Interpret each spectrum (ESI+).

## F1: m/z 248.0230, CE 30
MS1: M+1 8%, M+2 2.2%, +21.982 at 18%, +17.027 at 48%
60.045 [1]
108.045 [10] C6H6NO+ (C2H4O5S lost)
125.047 [4]
126.055 [26] C6H8NO2+ (C2H2O4S lost)
150.055 [1]
167.058 [3]
168.066 [100] C8H10NO3+ (SO3 lost)
248.023 [29] precursor
Interpretation: Composition C8H10NO6S+; not identified further. Class: Organic sulfuric acids and derivatives. Confidence 1.00. Retention 1.4 min.

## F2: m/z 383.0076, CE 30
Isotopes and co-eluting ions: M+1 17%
302.042 [5]
303.051 [100] C15H11O7+ (SO3 lost)
383.008 [22] precursor
Interpretation: C15H11O10S+; most likely C15H10O10S as [M+H]+. No structure assigned. Class: Flavonoids. Confidence 0.98. Retention 1.3 min.
Possible structures for C15H10O10S [M+H]+ (probability): Quercetin 3-O-sulfate, O=c1c(OS(=O)(=O)O)c(-c2ccc(O)c(O)c2)oc2cc(O)cc(O)c12 (43%) | O=c1c(O)c(-c2ccc(OS(=O)(=O)O)c(O)c2)oc2cc(O)cc(O)c12 (12%) | quercetin 3'-sulfate, O=c1c(O)c(-c2ccc(O)c(OS(=O)(=O)O)c2)oc2cc(O)cc(O)c12 (6%) | Quercetin 7-O-sulfate, O=c1c(O)c(-c2ccc(O)c(O)c2)oc2cc(OS(=O)(=O)O)cc(O)c12 (3%) | something else (36%)

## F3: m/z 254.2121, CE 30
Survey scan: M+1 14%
57.070 [7] C4H9+ (C11H19NO2 lost)
67.054 [8] C5H7+ (C10H21NO2 lost)
69.070 [13] C5H9+ (C10H19NO2 lost)
71.086 [7] C5H11+ (C10H17NO2 lost)
81.070 [10] C6H9+ (C9H19NO2 lost)
83.086 [11] C6H11+ (C9H17NO2 lost)
85.101 [5] C6H13+ (C9H15NO2 lost)
93.070 [3] C7H9+ (C8H19NO2 lost)
95.086 [19] C7H11+ (C8H17NO2 lost)
97.102 [8] C7H13+ (C8H15NO2 lost)
107.086 [5] C8H11+ (C7H17NO2 lost)
109.101 [18] C8H13+ (C7H15NO2 lost)
111.081 [4] C7H11O+ (C8H17NO lost)
111.117 [4] C8H15+ (C7H13NO2 lost)
121.101 [10] C9H13+ (C6H15NO2 lost)
123.117 [4] C9H15+ (C6H13NO2 lost)
124.112 [5] C8H14N+ (C7H14O2 lost)
135.117 [12] C10H15+ (C5H13NO2 lost)
138.128 [9] C9H16N+ (C6H12O2 lost)
149.133 [5] C11H17+ (C4H11NO2 lost)
152.144 [12] C10H18N+ (C5H10O2 lost)
166.159 [6] C11H20N+ (C4H8O2 lost)
191.180 [12] C14H23+ (CH5NO2 lost)
208.207 [29] C14H26N+ (CH2O2 lost)
209.190 [8] C14H25O+ (CH3NO lost)
218.191 [4] C15H24N+ (2 H2O lost)
226.217 [9] C14H28NO+ (CO lost)
254.212 [100] precursor
Interpretation: Composition C15H28NO2+; not identified further. Confidence 0.99. Retention 1.3 min.

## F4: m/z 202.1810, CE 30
69.070 [29] C5H9+ (C6H15NO2 lost)
78.909 [14]
81.071 [13] C6H9+ (C5H15NO2 lost)
82.097 [13]
83.086 [57] C6H11+ (C5H13NO2 lost)
93.070 [15] C7H9+ (C4H15NO2 lost)
107.086 [17] C8H11+ (C3H13NO2 lost)
109.101 [17] C8H13+ (C3H11NO2 lost)
111.081 [15] C7H11O+ (C4H13NO lost)
125.096 [14] C8H13O+ (C3H11NO lost)
149.133 [100] C11H17+ (2 H2O + NH3 lost)
167.143 [57] C11H19O+ (H2O + NH3 lost)
184.171 [16]
Interpretation: Composition C11H24NO2+; not identified further. Confidence 0.99. Retention 1.4 min.

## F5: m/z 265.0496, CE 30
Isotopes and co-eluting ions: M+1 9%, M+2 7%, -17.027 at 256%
108.044 [3]
125.048 [2]
126.055 [14] C6H8NO2+ (C2H5NO4S lost)
168.066 [100] C8H10NO3+ (H3NO3S lost)
198.244 [6]
247.998 [2]
248.023 [87] C8H10NO6S+ (NH3 lost)
Interpretation: C8H13N2O6S+; most likely C8H9NO6S as [M+NH4]+. No structure assigned. Class: Organic sulfuric acids and derivatives. Confidence 1.00. Retention 1.4 min.
Possible structures for C8H9NO6S [M+NH4]+ (probability): (5-acetamido-2-hydroxyphenyl) hydrogen sulfate, CC(=O)Nc1ccc(O)c(OS(=O)(=O)O)c1 (17%) | CC(=O)Nc1ccc(OS(=O)(=O)O)c(O)c1 (in silico) (11%) | 4-(acetylamino)-3-hydroxyphenyl hydrogen sulfate, CC(=O)Nc1ccc(OS(=O)(=O)O)cc1O (5%) | something else (67%)

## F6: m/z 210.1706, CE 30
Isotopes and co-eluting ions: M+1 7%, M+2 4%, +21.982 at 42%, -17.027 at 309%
53.039 [8] C4H5+ (C5H19NO4 lost)
59.050 [100] C3H7O+ (C6H17NO3 lost)
87.044 [9] C4H7O2+ (C5H17NO2 lost)
95.049 [33] C6H7O+ (C3H17NO3 lost)
107.071 [9] C4H11O3+ (C5H13NO lost)
117.091 [32] C6H13O2+ (C3H11NO2 lost)
141.001 [51]
175.187 [7]
193.145 [10] C9H21O4+ (NH3 lost)
Interpretation: C9H24NO4+; most likely C9H20O4 as [M+NH4]+. No structure assigned. Class: Organooxygen compounds. Confidence 0.95. Retention 1.3 min.

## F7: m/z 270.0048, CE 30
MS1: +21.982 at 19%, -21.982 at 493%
79.001 [1]
190.048 [100] C8H9NNaO3+ (SO3 lost)
208.058 [2]
224.204 [1]
270.006 [2] precursor
Interpretation: C8H9NNaO6S+; most likely C8H9NO6S as [M+Na]+. No structure assigned. Class: Organic sulfuric acids and derivatives. This ion alone may not settle the call. Confidence 0.92. Retention 1.4 min.

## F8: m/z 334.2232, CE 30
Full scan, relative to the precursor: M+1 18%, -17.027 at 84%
83.086 [15] C6H11+
101.060 [63] C5H9O2+
111.044 [71] C6H7O2+
129.055 [100] C6H9O3+
135.118 [27] C10H15+ (C6H17NO6 lost)
147.066 [64] C6H11O4+ (C10H21NO2 lost)
153.128 [61] C10H17O+ (C6H15NO5 lost)
171.138 [93] C10H19O2+ (C6H13NO4 lost)
227.255 [14]
281.176 [28] C16H25O4+ (2 H2O + NH3 lost)
299.187 [59] C16H27O5+ (H2O + NH3 lost)
Interpretation: Composition C16H32NO6+; not identified further. Confidence 1.00. Retention 1.4 min.

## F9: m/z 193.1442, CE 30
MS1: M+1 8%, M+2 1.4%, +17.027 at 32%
57.034 [6] C3H5O+ (C6H16O3 lost)
59.049 [100] C3H7O+ (C6H14O3 lost)
117.091 [5] C6H13O2+ (C3H8O2 lost)
175.149 [2]
193.142 [2] precursor
Interpretation: C9H21O4+; most likely C9H20O4 as [M+H]+. No structure assigned. Class: Organooxygen compounds. Confidence 0.98. Retention 1.3 min.
Possible structures for C9H20O4 [M+H]+ (probability): 2-[2-(2-hydroxypropoxy)propoxy]propan-1-ol, CC(O)COC(C)COC(C)CO (11%) | 3-[3-(3-hydroxypropoxy)propoxy]propan-1-ol, OCCCOCCCOCCCO (11%) | 1-[2-(2-hydroxypropoxy)propoxy]propan-2-ol, CC(O)COCC(C)OCC(C)O (5%) | something else (73%)

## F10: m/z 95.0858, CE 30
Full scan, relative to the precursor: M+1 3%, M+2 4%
55.055 [23] C4H7+ (C3H4 lost)
67.054 [73] C5H7+ (C2H4 lost)
93.070 [11]
95.086 [100] precursor
Interpretation: Composition C7H11+; not identified further. Confidence 0.99. Retention 1.3 min.

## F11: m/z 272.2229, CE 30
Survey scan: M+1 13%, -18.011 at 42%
57.070 [3]
67.054 [3]
69.070 [4]
71.086 [2]
81.070 [4] C6H9+ (C9H21NO3 lost)
83.086 [4] C6H11+ (C9H19NO3 lost)
85.101 [2]
93.070 [1]
95.086 [8] C7H11+ (C8H19NO3 lost)
97.102 [4]
107.086 [2]
109.101 [9] C8H13+ (C7H17NO3 lost)
121.102 [4] C9H13+ (C6H17NO3 lost)
123.117 [2]
124.112 [3]
135.117 [5] C10H15+ (C5H15NO3 lost)
138.129 [4] C9H16N+ (C6H14O3 lost)
149.133 [1]
152.144 [5] C10H18N+ (C5H12O3 lost)
166.159 [3]
191.180 [8] C14H23+ (CH7NO3 lost)
208.207 [13] C14H26N+ (CH2O2 + H2O lost)
209.190 [5] C14H25O+ (CH5NO2 lost)
218.191 [3]
226.217 [4]
254.212 [100] C15H28NO2+ (H2O lost)
255.197 [1]
Interpretation: C15H30NO3+; most likely C15H29NO3 as [M+H]+. No structure assigned. Confidence 0.97. Retention 1.3 min.
Possible structures for C15H29NO3 [M+H]+ (probability): 15-amino-15-oxopentadecanoic acid, NC(=O)CCCCCCCCCCCCCC(=O)O (in silico) (16%) | something else (84%)

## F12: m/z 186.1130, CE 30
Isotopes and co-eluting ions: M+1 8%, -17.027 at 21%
79.092 [2]
95.086 [7] C7H11+ (C2H5NO3 lost)
105.070 [10] C8H9+ (CH7NO3 lost)
116.107 [3]
123.081 [49] C8H11O+ (CH5NO2 lost)
133.065 [2]
142.099 [2]
151.076 [100] C9H11O2+ (H2O + NH3 lost)
168.102 [23] C9H14NO2+ (H2O lost)
186.114 [3] precursor
Interpretation: Composition C9H16NO3+; not identified further. Confidence 1.00. Retention 1.4 min.

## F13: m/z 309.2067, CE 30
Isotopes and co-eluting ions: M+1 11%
59.050 [8] C3H7O+
61.009 [6]
71.049 [10] C4H7O+
81.070 [7] C6H9+
95.085 [12] C7H11+
107.086 [9] C8H11+
109.101 [68] C8H13+
113.060 [7] C6H9O2+ (C12H20O2 lost)
113.096 [16] C7H13O+ (C11H16O3 lost)
121.065 [10] C8H9O+ (C10H20O3 lost)
123.081 [7] C8H11O+ (C10H18O3 lost)
123.118 [8] C9H15+ (C9H14O4 lost)
135.117 [7] C10H15+ (C8H14O4 lost)
141.092 [8] C8H13O2+ (C10H16O2 lost)
151.112 [12] C10H15O+ (C8H14O3 lost)
159.031 [6]
159.117 [27] C12H15+ (C6H14O4 lost)
169.122 [14] C10H17O2+ (C8H12O2 lost)
173.133 [25] C13H17+ (C5H12O4 lost)
177.128 [30] C12H17O+ (C6H12O3 lost)
241.089 [6]
243.804 [6]
245.191 [58] C17H25O+ (CH2O2 + H2O lost)
247.206 [84] C17H27O+ (CH2O3 lost)
263.201 [100] C17H27O2+ (CH2O2 lost)
291.197 [97] C18H27O3+ (H2O lost)
Interpretation: Composition C18H29O4+; not identified further. Confidence 0.94. Retention 1.3 min.

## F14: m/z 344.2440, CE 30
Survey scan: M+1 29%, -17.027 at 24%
89.060 [12]
109.101 [10] C8H13+
154.042 [8]
197.775 [21]
219.064 [12]
245.191 [29] C17H25O+ (CH9NO4 lost)
247.207 [36] C17H27O+ (CH7NO4 lost)
263.202 [64]
280.209 [7]
291.196 [100] C18H27O3+ (2 H2O + NH3 lost)
309.208 [62] C18H29O4+ (H2O + NH3 lost)
Interpretation: C18H34NO5+; most likely C18H30O5 as [M+NH4]+. No structure assigned. Confidence 0.98. Retention 1.3 min.
Possible structures for C18H30O5 [M+NH4]+ (probability): 3-[3-(2-carboxyethyl)-2-oxocyclododecyl]propanoic acid, O=C(O)CCC1CCCCCCCCCC(CCC(=O)O)C1=O (6%) | 2-[(2-hydroxy-5-oxo-2H-furan-3-yl)methyl]tridecanoic acid, CCCCCCCCCCCC(CC1=CC(=O)OC1O)C(=O)O (4%) | Gloeosporone, CCCCCC1CCCCCC2CC(=O)C(O)(CCC(=O)O1)O2 (3%) | 5-oxo-2-(2-oxotridecan-3-yl)oxolane-2-carboxylic acid, CCCCCCCCCCC(C(C)=O)C1(C(=O)O)CCC(=O)O1 (3%) | something else (84%)

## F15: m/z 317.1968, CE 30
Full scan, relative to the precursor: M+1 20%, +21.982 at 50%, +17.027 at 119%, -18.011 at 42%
69.070 [8] C5H9+
83.049 [14] C5H7O+
88.027 [6]
97.065 [10] C6H9O+
101.060 [70] C5H9O2+
107.085 [8] C8H11+
111.044 [100] C6H7O2+
119.106 [6] C6H15O2+ (C10H14O4 lost)
129.055 [79] C6H9O3+ (C10H20O3 lost)
135.117 [42] C10H15+ (C6H14O6 lost)
147.066 [72] C6H11O4+ (C10H18O2 lost)
153.128 [62] C10H17O+ (C6H12O5 lost)
158.072 [6]
171.139 [53] C10H19O2+ (C6H10O4 lost)
175.098 [8] C8H15O4+ (C8H14O2 lost)
281.175 [24] C16H25O4+ (2 H2O lost)
Interpretation: C16H29O6+; most likely C16H28O6 as [M+H]+. No structure assigned. Confidence 0.96. Retention 1.4 min.

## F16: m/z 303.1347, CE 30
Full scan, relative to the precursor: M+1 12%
81.070 [7] C6H9+
101.060 [9] C5H9O2+
111.044 [10] C6H7O2+ (C10H12N2O2 lost)
115.039 [11] C5H7O3+ (C11H12N2O lost)
129.055 [11] C6H9O3+ (C10H10N2O lost)
135.117 [14] C10H15+ (C6H4N2O4 lost)
152.071 [100] C8H10NO2+ (C8H9NO2 lost)
153.128 [15]
171.138 [7]
Interpretation: Composition C16H19N2O4+; not identified further. This ion alone may not settle the call. Confidence 0.93. Retention 1.4 min.

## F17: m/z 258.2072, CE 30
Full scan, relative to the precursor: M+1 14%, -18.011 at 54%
69.070 [3]
81.070 [3]
83.086 [2]
93.070 [1]
95.086 [9] C7H11+ (C7H17NO3 lost)
97.101 [3]
107.086 [2]
109.101 [2]
111.080 [2]
111.117 [2]
121.101 [6] C9H13+ (C5H15NO3 lost)
135.117 [2]
177.164 [9] C13H21+ (CH7NO3 lost)
194.191 [16] C13H24N+ (CH2O2 + H2O lost)
195.174 [3]
199.860 [2]
204.177 [2]
212.202 [3]
222.185 [2]
240.196 [100] C14H26NO2+ (H2O lost)
240.218 [3]
Interpretation: C14H28NO3+; most likely C14H27NO3 as [M+H]+. No structure assigned. Class: Fatty Acyls. Confidence 0.98. Retention 1.4 min.
Possible structures for C14H27NO3 [M+H]+ (probability): 14-amino-14-oxotetradecanoic acid, NC(=O)CCCCCCCCCCCCC(=O)O (in silico) (12%) | 14-amino-7-oxotetradecanoic acid, NCCCCCCCC(=O)CCCCCC(=O)O (6%) | something else (82%)

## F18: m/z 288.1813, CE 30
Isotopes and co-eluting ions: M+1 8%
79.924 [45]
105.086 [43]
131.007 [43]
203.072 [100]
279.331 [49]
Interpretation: Not annotated. Retention 1.3 min.

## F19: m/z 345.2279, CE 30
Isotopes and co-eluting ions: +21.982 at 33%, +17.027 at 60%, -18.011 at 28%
55.055 [14] C4H7+
81.059 [6]
81.070 [11] C6H9+
83.049 [8] C5H7O+
83.086 [46] C6H11+
93.070 [7] C7H9+
97.101 [10] C7H13+
101.060 [92] C5H9O2+
111.044 [97] C6H7O2+
111.081 [29] C7H11O+
129.055 [100] C6H9O3+
135.157 [6]
147.066 [65] C6H11O4+ (C12H22O2 lost)
157.086 [9] C8H13O3+ (C10H20O3 lost)
163.149 [52] C12H19+ (C6H14O6 lost)
175.097 [60] C8H15O4+ (C10H18O2 lost)
181.160 [50]
183.817 [6]
199.171 [60] C12H23O2+ (C6H10O4 lost)
309.206 [12] C18H29O4+ (2 H2O lost)
327.218 [9] C18H31O5+ (H2O lost)
Interpretation: C18H33O6+; most likely C18H32O6 as [M+H]+. No structure assigned. Confidence 0.96. Retention 1.3 min.
Possible structures for C18H32O6 [M+H]+ (probability): O=C(O)CCCCCCCCCCCOC(=O)CCCCC(=O)O (in silico) (12%) | something else (88%)

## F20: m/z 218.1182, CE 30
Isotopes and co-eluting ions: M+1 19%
76.112 [1]
94.082 [1]
95.050 [1] C6H7O+ (C7H9NO lost)
118.066 [7] C8H8N+ (C5H8O2 lost)
144.000 [1]
144.081 [8] C10H10N+ (C3H6O2 lost)
145.000 [1]
162.024 [1]
214.266 [1]
218.118 [100] precursor
Interpretation: Composition C13H16NO2+; not identified further. Confidence 0.93. Retention 1.3 min.

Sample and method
Species: Homo sapiens
Mass spectrometer: Thermo Q Exactive Plus Orbitrap
Method: HILIC, positive mode
Material: jejunum lumen supernatant
Time: time point 6
Sample metadata: factor: Time point 6
Dataset: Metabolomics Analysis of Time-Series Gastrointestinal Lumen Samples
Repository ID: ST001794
